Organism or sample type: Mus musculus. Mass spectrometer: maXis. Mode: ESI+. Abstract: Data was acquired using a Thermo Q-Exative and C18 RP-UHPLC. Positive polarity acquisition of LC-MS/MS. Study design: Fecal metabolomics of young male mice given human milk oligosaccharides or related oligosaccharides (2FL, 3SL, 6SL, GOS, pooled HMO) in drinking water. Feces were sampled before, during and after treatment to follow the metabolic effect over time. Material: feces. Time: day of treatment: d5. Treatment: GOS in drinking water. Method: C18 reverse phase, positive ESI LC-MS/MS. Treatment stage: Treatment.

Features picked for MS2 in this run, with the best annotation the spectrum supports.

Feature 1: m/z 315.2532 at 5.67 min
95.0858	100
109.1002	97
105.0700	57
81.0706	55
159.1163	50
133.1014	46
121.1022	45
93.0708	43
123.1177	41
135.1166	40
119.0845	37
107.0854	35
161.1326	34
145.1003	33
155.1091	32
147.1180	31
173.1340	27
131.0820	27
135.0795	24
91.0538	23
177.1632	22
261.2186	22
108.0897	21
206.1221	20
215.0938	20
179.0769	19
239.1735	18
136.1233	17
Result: C18H35O4+; most likely C18H34O4 as [M+H]+. No structure assigned.
Peaks:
  161.1326 C12H17+
  159.1163 C12H15+
  145.1003 C11H13+
  135.1166 C10H15+
  133.1014 C10H13+
  123.1177 C9H15+
  121.1022 C9H13+
  109.1002 C8H13+
  107.0854 C8H11+
  105.0700 C8H9+
  95.0858 C7H11+
  93.0708 C7H9+
  91.0538 C7H7+
  81.0706 C6H9+
Ranked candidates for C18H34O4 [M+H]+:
  18-hydroxy-(9,10)-epoxy-octadecanoate, O=C(O)CCCCCCCC1OC1CCCCCCCCO, p=0.11
  something else, p=0.89

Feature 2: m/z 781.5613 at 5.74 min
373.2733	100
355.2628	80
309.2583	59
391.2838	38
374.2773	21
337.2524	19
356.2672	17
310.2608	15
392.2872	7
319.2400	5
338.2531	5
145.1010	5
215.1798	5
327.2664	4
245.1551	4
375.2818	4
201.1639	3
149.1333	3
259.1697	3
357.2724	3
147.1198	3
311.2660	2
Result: Ion formula C48H77O8+; adduct and structure open.
Peaks:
  391.2838 C24H39O4+
  373.2733 C24H37O3+
  355.2628 C24H35O2+
  337.2524 C24H33O+
  327.2664 C23H35O+
  309.2583 C23H33+
  215.1798 C16H23+
  145.1010 C11H13+

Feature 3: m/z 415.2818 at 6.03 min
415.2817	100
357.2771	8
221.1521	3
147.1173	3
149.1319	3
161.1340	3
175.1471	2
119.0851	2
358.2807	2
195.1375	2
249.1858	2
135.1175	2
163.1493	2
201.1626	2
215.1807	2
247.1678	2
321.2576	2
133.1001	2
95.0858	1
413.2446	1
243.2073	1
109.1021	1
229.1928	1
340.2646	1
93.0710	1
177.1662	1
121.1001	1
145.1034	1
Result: Ion formula C24H40NaO4+; adduct and structure open.
Peaks:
  415.2817 C24H40NaO4+ precursor
  321.2576 C24H33+ (loss of H7NaO4)
  249.1858 C16H25O2+
  247.1678 C14H24NaO2+
  221.1521 C12H22NaO2+
  215.1807 C16H23+
  195.1375 C12H19O2+
  149.1319 C11H17+
  147.1173 C11H15+
  135.1175 C10H15+
  119.0851 C9H11+
  109.1021 C8H13+
  95.0858 C7H11+

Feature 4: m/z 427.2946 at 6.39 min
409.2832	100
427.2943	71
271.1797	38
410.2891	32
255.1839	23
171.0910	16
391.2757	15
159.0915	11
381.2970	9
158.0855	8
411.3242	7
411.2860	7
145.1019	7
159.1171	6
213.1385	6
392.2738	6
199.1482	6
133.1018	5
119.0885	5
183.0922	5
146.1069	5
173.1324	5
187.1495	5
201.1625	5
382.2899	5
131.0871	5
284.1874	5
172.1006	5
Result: Ion formula C26H39N2O3+; adduct and structure open.
Peaks:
  427.2943 C26H39N2O3+ precursor
  409.2832 C26H37N2O2+ (loss of H2O)
  391.2757 C26H35N2O+ (loss of 2 H2O)
  271.1797 C17H23N2O+
  213.1385 C14H17N2+
  199.1482 C15H19+
  183.0922 C12H11N2+
  173.1324 C13H17+
  171.0910 C11H11N2+
  159.1171 C12H15+
  159.0915 C10H11N2+
  145.1019 C11H13+
  133.1018 C10H13+

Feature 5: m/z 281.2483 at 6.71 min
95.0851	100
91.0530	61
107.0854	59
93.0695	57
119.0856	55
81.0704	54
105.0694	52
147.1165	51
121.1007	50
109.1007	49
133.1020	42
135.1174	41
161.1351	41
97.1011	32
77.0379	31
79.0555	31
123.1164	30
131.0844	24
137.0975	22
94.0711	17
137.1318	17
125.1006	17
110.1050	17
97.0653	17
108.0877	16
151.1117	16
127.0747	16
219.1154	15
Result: Ion formula C18H33O2+; adduct and structure open. Likely class: Fatty Acyls.
Peaks:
  151.1117 C10H15O+
  147.1165 C11H15+
  137.1318 C10H17+
  135.1174 C10H15+
  133.1020 C10H13+
  127.0747 C7H11O2+
  123.1164 C9H15+
  121.1007 C9H13+
  119.0856 C9H11+
  109.1007 C8H13+
  107.0854 C8H11+
  105.0694 C8H9+
  97.1011 C7H13+
  97.0653 C6H9O+
  95.0851 C7H11+
  93.0695 C7H9+
  81.0704 C6H9+
  77.0379 C6H5+

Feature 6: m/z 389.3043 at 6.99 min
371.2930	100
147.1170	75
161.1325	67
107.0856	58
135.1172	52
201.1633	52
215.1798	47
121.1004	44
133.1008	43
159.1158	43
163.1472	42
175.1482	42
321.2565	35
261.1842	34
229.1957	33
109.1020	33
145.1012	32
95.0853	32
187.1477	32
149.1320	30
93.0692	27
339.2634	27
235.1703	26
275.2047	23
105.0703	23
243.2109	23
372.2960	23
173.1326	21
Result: Ion formula C25H41O3+; adduct and structure open. Likely class: Steroids and steroid derivatives.
Peaks:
  371.2930 C25H39O2+ (loss of H2O)
  321.2565 C24H33+ (loss of CH8O3)
  261.1842 C17H25O2+
  243.2109 C18H27+
  235.1703 C15H23O2+
  229.1957 C17H25+
  215.1798 C16H23+
  201.1633 C15H21+
  187.1477 C14H19+
  175.1482 C13H19+
  173.1326 C13H17+
  163.1472 C12H19+
  161.1325 C12H17+
  149.1320 C11H17+
  147.1170 C11H15+
  145.1012 C11H13+
  135.1172 C10H15+
  133.1008 C10H13+
  121.1004 C9H13+
  109.1020 C8H13+
  107.0856 C8H11+
  105.0703 C8H9+
  95.0853 C7H11+
  93.0692 C7H9+
